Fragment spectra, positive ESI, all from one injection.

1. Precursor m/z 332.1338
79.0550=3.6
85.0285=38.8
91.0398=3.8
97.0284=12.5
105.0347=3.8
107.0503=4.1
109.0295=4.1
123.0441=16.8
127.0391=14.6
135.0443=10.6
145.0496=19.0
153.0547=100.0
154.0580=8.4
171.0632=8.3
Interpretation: C14H22NO8+; most likely C14H18O8 as [M+NH4]+. No structure assigned. Observed at 0.8 min.
Assigned peaks: 85.0285: C4H5O2+; 97.0284: C5H5O2+; 123.0441: C7H7O2+; 127.0391: C6H7O3+; 135.0443: C8H7O2+; 145.0496: C6H9O4+; 153.0547: C8H9O3+

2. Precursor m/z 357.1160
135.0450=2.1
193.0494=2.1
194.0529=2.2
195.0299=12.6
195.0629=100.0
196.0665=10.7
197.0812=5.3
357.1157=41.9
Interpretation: C14H22NaO9+; most likely C14H22O9 as [M+Na]+. No structure assigned. Observed at 0.8 min.
Assigned peaks: 195.0299: C9H7O5+; 195.0629: C8H12NaO4+; 197.0812: C10H13O4+; 357.1157: C14H22NaO9+ precursor

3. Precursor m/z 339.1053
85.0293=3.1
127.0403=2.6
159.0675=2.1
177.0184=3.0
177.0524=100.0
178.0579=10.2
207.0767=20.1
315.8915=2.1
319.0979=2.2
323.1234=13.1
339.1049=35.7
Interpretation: Composition C14H20NaO8+; not identified further. This ion alone may not settle the call. Observed at 0.9 min.
Assigned peaks: 177.0524: C8H10NaO3+; 339.1049: C14H20NaO8+ precursor

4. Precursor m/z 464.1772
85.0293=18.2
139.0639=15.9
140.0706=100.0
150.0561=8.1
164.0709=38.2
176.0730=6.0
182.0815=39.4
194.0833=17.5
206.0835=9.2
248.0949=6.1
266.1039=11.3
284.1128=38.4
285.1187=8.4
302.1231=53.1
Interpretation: C19H30NO12+; most likely C19H29NO12 as [M+H]+. No structure assigned. Observed at 0.9 min.
Assigned peaks: 85.0293: C4H5O2+; 140.0706: C7H10NO2+; 164.0709: C9H10NO2+; 182.0815: C9H12NO3+; 284.1128: C13H18NO6+; 302.1231: C13H20NO7+

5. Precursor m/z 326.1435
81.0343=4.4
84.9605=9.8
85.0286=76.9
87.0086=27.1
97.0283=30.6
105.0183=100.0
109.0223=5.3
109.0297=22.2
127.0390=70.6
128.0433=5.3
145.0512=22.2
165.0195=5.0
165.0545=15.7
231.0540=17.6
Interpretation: C12H24NO9+; most likely C12H20O9 as [M+NH4]+. No structure assigned. Likely class: Organooxygen compounds. Observed at 1.1 min.
Ranked candidates for C12H20O9 [M+NH4]+: CC(C)OC1OC(COC(=O)CC(=O)O)C(O)C(O)C1O (in silico): 0.15; CCCOC1OC(COC(=O)CC(=O)O)C(O)C(O)C1O (in silico): 0.07; other: 0.78
Assigned peaks: 81.0343: C5H5O+; 85.0286: C4H5O2+; 87.0086: C3H3O3+; 97.0283: C5H5O2+; 105.0183: C3H5O4+; 127.0390: C6H7O3+; 165.0545: C9H9O3+

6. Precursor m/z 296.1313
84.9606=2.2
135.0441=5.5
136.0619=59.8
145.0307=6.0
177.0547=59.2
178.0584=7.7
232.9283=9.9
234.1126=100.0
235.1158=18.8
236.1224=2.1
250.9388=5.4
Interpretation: C15H22NO3S+; most likely C15H22NO3S as [M]+. No structure assigned. Observed at 1.1 min.
Ranked candidates for C15H22NO3S [M]+: COc1cc(C=CC(=O)NCCC[S+](C)C)ccc1O (in silico): 0.23; other: 0.77
Assigned peaks: 135.0441: C8H7O2+; 177.0547: C10H9O3+; 234.1126: C13H16NO3+ (loss of C2H6S)

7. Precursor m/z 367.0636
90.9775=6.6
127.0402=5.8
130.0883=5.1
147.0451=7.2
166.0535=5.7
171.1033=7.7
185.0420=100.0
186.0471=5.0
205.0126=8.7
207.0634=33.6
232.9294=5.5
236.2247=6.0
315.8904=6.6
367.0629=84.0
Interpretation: C14H16NaO10+; most likely C14H16O10 as [M+Na]+. No structure assigned. Observed at 1.4 min.
Ranked candidates for C14H16O10 [M+Na]+: O=C(O)c1cc(OC2OC(CO)C(O)C(O)C2O)cc(C(=O)O)c1: 0.24; other: 0.76
Assigned peaks: 147.0451: C9H7O2+; 185.0420: C6H10NaO5+; 207.0634: C9H12NaO4+; 367.0629: C14H16NaO10+ precursor

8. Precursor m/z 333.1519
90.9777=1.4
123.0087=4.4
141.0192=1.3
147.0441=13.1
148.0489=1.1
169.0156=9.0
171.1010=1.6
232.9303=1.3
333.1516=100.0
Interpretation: Not annotated. Observed at 1.5 min.

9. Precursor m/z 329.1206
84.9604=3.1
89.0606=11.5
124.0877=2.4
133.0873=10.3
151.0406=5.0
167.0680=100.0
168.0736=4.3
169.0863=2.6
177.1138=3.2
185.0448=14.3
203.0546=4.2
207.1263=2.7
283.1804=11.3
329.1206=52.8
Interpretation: C13H22NaO8+; most likely C13H22O8 as [M+Na]+. No structure assigned. Observed at 1.5 min.
Assigned peaks: 89.0606: C4H9O2+; 167.0680: C7H12NaO3+; 185.0448: C8H9O5+; 203.0546: C8H11O6+; 329.1206: C13H22NaO8+ precursor

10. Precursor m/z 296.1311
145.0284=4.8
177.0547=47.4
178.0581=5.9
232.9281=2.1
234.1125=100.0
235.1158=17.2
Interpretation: C15H22NO3S+; most likely C15H22NO3S as [M]+. No structure assigned. Observed at 1.6 min.
Ranked candidates for C15H22NO3S [M]+: COc1cc(C=CC(=O)NCCC[S+](C)C)ccc1O (in silico): 0.23; other: 0.77
Assigned peaks: 145.0284: C9H5O2+; 177.0547: C10H9O3+; 234.1125: C13H16NO3+ (loss of C2H6S)

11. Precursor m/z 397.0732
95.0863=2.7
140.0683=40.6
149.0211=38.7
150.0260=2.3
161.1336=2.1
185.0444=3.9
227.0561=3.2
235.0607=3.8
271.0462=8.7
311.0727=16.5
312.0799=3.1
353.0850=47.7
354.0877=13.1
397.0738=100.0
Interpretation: C15H18NaO11+; most likely C15H18O11 as [M+Na]+. No structure assigned. Observed at 1.6 min.
Ranked candidates for C15H18O11 [M+Na]+: Cc1occc(=O)c1OC1OC(COC(=O)CC(=O)O)C(O)C(O)C1O (in silico): 0.17; Cc1cc(OC2OC(COC(=O)CC(=O)O)C(O)C(O)C2O)cc(=O)o1 (in silico): 0.03; other: 0.80
Assigned peaks: 95.0863: C7H11+; 149.0211: C6H6NaO3+; 185.0444: C8H9O5+; 227.0561: C10H11O6+; 235.0607: C12H11O5+; 353.0850: C14H18NaO9+ (loss of CO2); 397.0738: C15H18NaO11+ precursor

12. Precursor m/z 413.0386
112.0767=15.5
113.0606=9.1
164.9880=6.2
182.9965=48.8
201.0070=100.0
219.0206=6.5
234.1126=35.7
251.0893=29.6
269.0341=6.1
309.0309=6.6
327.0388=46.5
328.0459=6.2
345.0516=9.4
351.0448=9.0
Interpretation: Not annotated. Observed at 1.6 min.

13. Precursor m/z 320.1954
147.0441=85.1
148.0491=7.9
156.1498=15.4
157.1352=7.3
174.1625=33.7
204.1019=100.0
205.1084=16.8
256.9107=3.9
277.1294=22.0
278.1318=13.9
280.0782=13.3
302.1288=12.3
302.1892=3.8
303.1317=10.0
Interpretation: Not annotated. Observed at 1.6 min.

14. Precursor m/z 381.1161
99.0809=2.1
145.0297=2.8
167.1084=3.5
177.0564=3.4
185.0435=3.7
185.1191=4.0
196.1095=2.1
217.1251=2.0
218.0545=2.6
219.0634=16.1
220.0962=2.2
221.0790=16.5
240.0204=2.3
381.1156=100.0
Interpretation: C16H22NaO9+; most likely C16H22O9 as [M+Na]+. No structure assigned. Observed at 1.7 min.
Assigned peaks: 99.0809: C6H11O+; 196.1095: C11H16O3+•; 218.0545: C10H11NaO4+•; 219.0634: C10H12NaO4+; 221.0790: C10H14NaO4+; 381.1156: C16H22NaO9+ precursor

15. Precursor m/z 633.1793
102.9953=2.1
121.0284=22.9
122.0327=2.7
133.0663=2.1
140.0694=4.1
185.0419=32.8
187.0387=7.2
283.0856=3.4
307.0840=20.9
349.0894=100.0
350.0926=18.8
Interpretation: C28H34NaO15+; most likely C28H34O15 as [M+Na]+. No structure assigned. Observed at 1.8 min.
Assigned peaks: 121.0284: C7H5O2+; 185.0419: C6H10NaO5+; 187.0387: C11H7O3+; 349.0894: C15H18NaO8+

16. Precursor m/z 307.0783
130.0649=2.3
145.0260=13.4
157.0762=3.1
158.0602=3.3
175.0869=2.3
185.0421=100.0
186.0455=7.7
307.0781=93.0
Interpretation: C13H16NaO7+; most likely C13H16O7 as [M+Na]+. No structure assigned. Likely class: Organooxygen compounds. Observed at 1.8 min.
Ranked candidates for C13H16O7 [M+Na]+: Benzoyl-beta-D-glucoside, O=C(OC1OC(CO)C(O)C(O)C1O)c1ccccc1: 0.28; Helicin, O=Cc1ccccc1OC1OC(CO)C(O)C(O)C1O: 0.21; Helicid, O=Cc1ccc(OC2OC(CO)C(O)C(O)C2O)cc1: 0.04; other: 0.47
Assigned peaks: 145.0260: C7H6NaO2+; 185.0421: C6H10NaO5+; 307.0781: C13H16NaO7+ precursor

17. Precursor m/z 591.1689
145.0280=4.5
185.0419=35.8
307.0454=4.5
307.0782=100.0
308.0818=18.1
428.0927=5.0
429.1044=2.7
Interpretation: Composition C26H32NaO14+; not identified further. Observed at 1.8 min.
Assigned peaks: 145.0280: C9H5O2+; 185.0419: C6H10NaO5+; 307.0454: C14H11O8+; 307.0782: C13H16NaO7+

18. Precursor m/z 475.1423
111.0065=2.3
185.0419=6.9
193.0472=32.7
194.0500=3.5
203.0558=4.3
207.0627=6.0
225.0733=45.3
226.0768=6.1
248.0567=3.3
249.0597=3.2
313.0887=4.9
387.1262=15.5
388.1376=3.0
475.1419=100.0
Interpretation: C18H28NaO13+; most likely C18H28O13 as [M+Na]+. No structure assigned. Observed at 1.9 min.
Assigned peaks: 185.0419: C6H10NaO5+; 193.0472: C8H10NaO4+; 203.0558: C8H11O6+; 207.0627: C9H12NaO4+; 225.0733: C9H14NaO5+; 249.0597: C9H13O8+; 313.0887: C12H18NaO8+; 387.1262: C15H24NaO10+ (loss of C3H4O3); 475.1419: C18H28NaO13+ precursor

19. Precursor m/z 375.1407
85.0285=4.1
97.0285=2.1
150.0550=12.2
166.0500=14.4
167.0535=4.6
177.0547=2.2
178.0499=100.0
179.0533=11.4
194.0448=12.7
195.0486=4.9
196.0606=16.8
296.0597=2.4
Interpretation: Tentative: HMBOA + O-Hex (C15H19NO9, [M+NH4]+), COc1ccc2c(c1)OC(OC1OC(CO)C(O)C(O)C1O)C(=O)N2, or a close isomer. Class: Organic oxygen compounds > Organooxygen compounds. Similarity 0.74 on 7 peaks. Observed at 2.0 min.
Assigned peaks: 85.0285: C4H5O2+; 150.0550: C8H8NO2+; 178.0499: C9H8NO3+; 196.0606: C9H10NO4+

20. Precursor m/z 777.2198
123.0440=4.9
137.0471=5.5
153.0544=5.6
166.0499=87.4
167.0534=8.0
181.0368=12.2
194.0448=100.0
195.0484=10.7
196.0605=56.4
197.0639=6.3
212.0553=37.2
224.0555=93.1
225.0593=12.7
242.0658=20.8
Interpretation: Not annotated. Observed at 2.0 min.

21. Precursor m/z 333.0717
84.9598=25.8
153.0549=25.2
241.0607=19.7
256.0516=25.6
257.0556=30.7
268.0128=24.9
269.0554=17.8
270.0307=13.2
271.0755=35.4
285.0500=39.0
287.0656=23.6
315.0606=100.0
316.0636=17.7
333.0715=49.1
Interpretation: C15H13N2O7+; most likely C15H12N2O7 as [M+H]+. No structure assigned. Observed at 2.1 min.
Assigned peaks: 153.0549: C8H9O3+; 241.0607: C13H9N2O3+ (loss of C2H4O4); 257.0556: C13H9N2O4+ (loss of C2H4O3); 269.0554: C14H9N2O4+ (loss of CH2O2 + H2O); 285.0500: C14H9N2O5+ (loss of CH4O2); 287.0656: C14H11N2O5+ (loss of CH2O2); 315.0606: C15H11N2O6+ (loss of H2O); 333.0715: C15H13N2O7+ precursor

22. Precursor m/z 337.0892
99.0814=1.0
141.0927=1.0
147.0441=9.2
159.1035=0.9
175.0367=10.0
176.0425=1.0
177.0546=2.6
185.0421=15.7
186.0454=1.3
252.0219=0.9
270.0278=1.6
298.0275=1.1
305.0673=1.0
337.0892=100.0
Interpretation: C14H18NaO8+; most likely C14H18O8 as [M+Na]+. No structure assigned. Observed at 2.1 min.
Ranked candidates for C14H18O8 [M+Na]+: COC(=O)c1ccccc1OC1OC(CO)C(O)C(O)C1O: 0.48; other: 0.52
Assigned peaks: 99.0814: C6H11O+; 147.0441: C9H7O2+; 175.0367: C8H8NaO3+; 177.0546: C10H9O3+; 185.0421: C6H10NaO5+; 337.0892: C14H18NaO8+ precursor

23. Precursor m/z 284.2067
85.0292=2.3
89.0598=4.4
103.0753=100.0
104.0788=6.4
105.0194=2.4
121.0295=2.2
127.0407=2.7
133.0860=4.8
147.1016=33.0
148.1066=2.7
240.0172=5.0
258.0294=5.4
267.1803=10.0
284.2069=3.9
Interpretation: C12H30NO6+; most likely C12H26O6 as [M+NH4]+. No structure assigned. Likely class: Organooxygen compounds. Observed at 2.2 min.
Ranked candidates for C12H26O6 [M+NH4]+: 2,5,8,11,14,17-Hexaoxaoctadecane, COCCOCCOCCOCCOCCOC: 0.30; COCCOCCOCCOCCOCCCO: 0.13; COCCOCCOCCOCCOCC(C)O: 0.04; other: 0.53
Assigned peaks: 89.0598: C4H9O2+; 103.0753: C5H11O2+; 133.0860: C6H13O3+; 147.1016: C7H15O3+; 267.1803: C12H27O6+ (loss of NH3); 284.2069: C12H30NO6+ precursor

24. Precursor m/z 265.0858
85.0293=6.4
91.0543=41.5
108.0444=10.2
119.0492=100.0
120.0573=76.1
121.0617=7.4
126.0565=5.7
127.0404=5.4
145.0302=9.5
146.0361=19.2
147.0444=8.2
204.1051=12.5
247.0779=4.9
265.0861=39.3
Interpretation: Composition C17H13O3+; not identified further. Observed at 2.2 min.
Assigned peaks: 85.0293: C4H5O2+; 91.0543: C7H7+; 119.0492: C8H7O+; 120.0573: C8H8O+•; 146.0361: C9H6O2+•; 147.0444: C9H7O2+; 265.0861: C17H13O3+ precursor

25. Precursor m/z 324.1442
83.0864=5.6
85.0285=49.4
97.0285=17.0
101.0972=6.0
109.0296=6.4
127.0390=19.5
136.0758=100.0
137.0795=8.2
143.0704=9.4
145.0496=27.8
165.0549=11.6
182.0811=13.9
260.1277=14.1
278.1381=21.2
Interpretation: C16H22NO6+; most likely C16H21NO6 as [M+H]+. No structure assigned. Observed at 2.2 min.
Assigned peaks: 83.0864: C6H11+; 85.0285: C4H5O2+; 97.0285: C5H5O2+; 101.0972: C6H13O+; 127.0390: C6H7O3+; 136.0758: C8H10NO+; 143.0704: C7H11O3+; 145.0496: C6H9O4+; 165.0549: C9H9O3+; 182.0811: C9H12NO3+; 260.1277: C15H18NO3+ (loss of CH2O2 + H2O); 278.1381: C15H20NO4+ (loss of CH2O2)

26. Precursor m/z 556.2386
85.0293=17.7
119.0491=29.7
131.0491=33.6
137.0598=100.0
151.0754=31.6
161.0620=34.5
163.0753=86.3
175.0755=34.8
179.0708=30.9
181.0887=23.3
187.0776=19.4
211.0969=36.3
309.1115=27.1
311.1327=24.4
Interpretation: Composition C26H38NO12+; not identified further. Observed at 2.3 min.
Assigned peaks: 85.0293: C4H5O2+; 119.0491: C8H7O+; 131.0491: C9H7O+; 137.0598: C8H9O2+; 151.0754: C9H11O2+; 163.0753: C10H11O2+; 175.0755: C11H11O2+; 179.0708: C10H11O3+; 181.0887: C13H11N+•; 211.0969: C11H15O4+

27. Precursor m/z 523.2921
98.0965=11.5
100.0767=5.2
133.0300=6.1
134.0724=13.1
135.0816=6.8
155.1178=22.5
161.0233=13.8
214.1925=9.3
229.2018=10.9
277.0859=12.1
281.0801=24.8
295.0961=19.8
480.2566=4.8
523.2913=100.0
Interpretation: C29H39N4O5+; most likely C29H38N4O5 as [M+H]+. No structure assigned. Observed at 2.3 min.
Ranked candidates for C29H38N4O5 [M+H]+: Ephedradine B, COc1cc(C2Oc3ccc4cc3C2C(=O)N2CCCCNCCCNC4CC(O)=NCCC2)ccc1O: 0.11; COc1cc2cc3c1OC(c1ccc(O)cc1)C3C(=O)N1CCCCNCCCNC2CC(=O)NCCC1: 0.06; COc1ccc(C2Oc3c(O)cc4cc3C2C(=O)N2CCCCNCCCNC4CC(=O)NCCC2)cc1 (in silico): 0.05; other: 0.78
Assigned peaks: 98.0965: C6H12N+; 100.0767: C5H10NO+; 134.0724: C9H10O+•; 155.1178: C8H15N2O+; 161.0233: C9H5O3+; 229.2018: C11H25N4O+; 277.0859: C18H13O3+; 295.0961: C18H15O4+; 523.2913: C29H39N4O5+ precursor

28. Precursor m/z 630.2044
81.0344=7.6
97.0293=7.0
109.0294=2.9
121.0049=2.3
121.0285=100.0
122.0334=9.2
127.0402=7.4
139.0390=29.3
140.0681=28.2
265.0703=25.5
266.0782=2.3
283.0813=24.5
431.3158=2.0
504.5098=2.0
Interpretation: C27H36NO16+; most likely C27H32O16 as [M+NH4]+. No structure assigned. Observed at 2.3 min.
Assigned peaks: 81.0344: C5H5O+; 97.0293: C5H5O2+; 121.0285: C7H5O2+; 139.0390: C7H7O3+; 265.0703: C13H13O6+; 283.0813: C13H15O7+

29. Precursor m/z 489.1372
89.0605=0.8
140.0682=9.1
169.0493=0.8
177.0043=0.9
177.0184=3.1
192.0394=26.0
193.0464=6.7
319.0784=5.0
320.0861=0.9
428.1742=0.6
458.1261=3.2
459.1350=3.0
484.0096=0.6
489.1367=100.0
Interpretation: C22H26NaO11+; most likely C22H26O11 as [M+Na]+. No structure assigned. Observed at 2.3 min.
Assigned peaks: 177.0184: C9H5O4+; 192.0394: C8H9NaO4+•; 193.0464: C8H10NaO4+; 319.0784: C14H16NaO7+; 489.1367: C22H26NaO11+ precursor

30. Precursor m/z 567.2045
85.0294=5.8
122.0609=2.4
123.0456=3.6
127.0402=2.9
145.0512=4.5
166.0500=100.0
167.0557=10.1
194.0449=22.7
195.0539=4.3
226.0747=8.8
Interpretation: C22H35N2O15+; most likely C22H31NO15 as [M+NH4]+. No structure assigned. Likely class: Benzoxazines. Observed at 2.3 min.
Ranked candidates for C22H31NO15 [M+NH4]+: COc1ccc2c(c1)OC(OC1OC(CO)C(O)C(OC3OC(CO)C(O)C(O)C3O)C1O)C(=O)N2OC (in silico): 0.07; COc1ccc2c(c1)OC(OC1OC(COC3OC(CO)C(O)C(O)C3O)C(O)C(O)C1O)C(=O)N2OC (in silico): 0.05; COc1ccc2c(c1)OC(OC1OC(CO)C(OC3OC(CO)C(O)C(O)C3O)C(O)C1O)C(=O)N2OC (in silico): 0.04; other: 0.84
Assigned peaks: 85.0294: C4H5O2+; 166.0500: C8H8NO3+; 194.0449: C9H8NO4+

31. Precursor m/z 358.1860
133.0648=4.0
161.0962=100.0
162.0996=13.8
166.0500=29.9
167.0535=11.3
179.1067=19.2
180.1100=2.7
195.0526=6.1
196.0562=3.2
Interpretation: Composition C17H28NO7+; not identified further. Observed at 2.4 min.
Assigned peaks: 133.0648: C9H9O+; 161.0962: C11H13O+; 166.0500: C8H8NO3+; 179.1067: C11H15O2+

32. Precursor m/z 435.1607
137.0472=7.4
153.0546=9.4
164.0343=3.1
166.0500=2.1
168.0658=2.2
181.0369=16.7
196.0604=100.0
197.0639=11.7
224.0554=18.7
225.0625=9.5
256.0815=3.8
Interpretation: C17H27N2O11+; most likely C17H23NO11 as [M+NH4]+. No structure assigned. Observed at 2.4 min.
Ranked candidates for C17H23NO11 [M+NH4]+: HDM2BOA-glucoside, COc1ccc2c(c1OC)OC(OC1OC(CO)C(O)C(O)C1O)C(=O)N2OC: 0.48; other: 0.52
Assigned peaks: 153.0546: C8H9O3+; 181.0369: C8H7NO4+•; 196.0604: C9H10NO4+; 224.0554: C10H10NO5+

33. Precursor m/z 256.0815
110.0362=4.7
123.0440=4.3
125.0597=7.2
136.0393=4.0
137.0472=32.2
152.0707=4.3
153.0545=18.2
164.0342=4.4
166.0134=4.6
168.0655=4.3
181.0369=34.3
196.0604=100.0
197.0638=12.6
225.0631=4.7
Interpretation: C11H14NO6+; most likely C11H13NO6 as [M+H]+. No structure assigned. Observed at 2.4 min.
Assigned peaks: 123.0440: C7H7O2+; 125.0597: C7H9O2+; 136.0393: C7H6NO2+; 137.0472: C7H7NO2+•; 152.0707: C8H10NO2+; 153.0545: C8H9O3+; 164.0342: C8H6NO3+ (loss of C3H8O3); 166.0134: C7H4NO4+ (loss of C4H10O2); 168.0655: C8H10NO3+ (loss of C3H4O3); 181.0369: C8H7NO4+•; 196.0604: C9H10NO4+ (loss of C2H4O2)

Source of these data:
Organism or sample type: Zea mays
MS platform: Q-Exactive
Preparation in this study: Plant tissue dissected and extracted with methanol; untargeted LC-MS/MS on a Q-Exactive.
Extract: methanol
Material: corn plant tissue
Treatment: untreated control
Study: Corn-Bacillus Interaction V
